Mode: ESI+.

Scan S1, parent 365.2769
- INTENSE (> 20 %): 233.187,240.231 [C15H30NO+],263.215,307.270 [C17H36N2NaO+ (loss of C2H2O2)]
- MODERATE (5–20 %): 109.090,126.052 [C4H9NNaO2+],158.013,165.164 [C12H21+],186.984,217.155,244.917,262.218 [C17H28NO+],308.280,365.278 [C19H38N2NaO3+ (precursor)]
Result: Lauramidopropyl betaine, CCCCCCCCCCCC(=O)NCCC[N+](C)(C)CC(=O)[O-] or a close isomer (C19H38N2O3, [M+Na]+). Class: Carboxylic acids and derivatives. Retention time: 326 s.
Structure candidates for C19H38N2O3 [M+Na]+, most likely first: Lauramidopropyl betaine, CCCCCCCCCCCC(=O)NCCC[N+](C)(C)CC(=O)[O-], p=100%; something else, p=0%

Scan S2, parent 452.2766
- INTENSE (> 20 %): 83.083,280.263 [C18H34NO+],311.256 [C19H35O3+],312.263
- MODERATE (5–20 %): 83.889,130.996,133.031,155.013,223.050 [C11H12O3P+],226.100,228.970,232.003,237.228,313.264
Result: [M+H]+ of LPE 16:1, C21H42NO7P (rule-based lipid annotation). Retention time: 378 s.

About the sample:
Source given for the study: Homo sapiens
MS platform: maXis
Preparation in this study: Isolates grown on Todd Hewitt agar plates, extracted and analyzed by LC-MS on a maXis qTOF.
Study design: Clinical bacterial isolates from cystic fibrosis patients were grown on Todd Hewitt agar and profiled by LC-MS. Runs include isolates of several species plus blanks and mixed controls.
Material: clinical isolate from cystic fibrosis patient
Medium: Todd Hewitt agar
Project: CF Strains Todd Hewitt Agar
Keywords: Cystic fibrosis, bacterial isolates
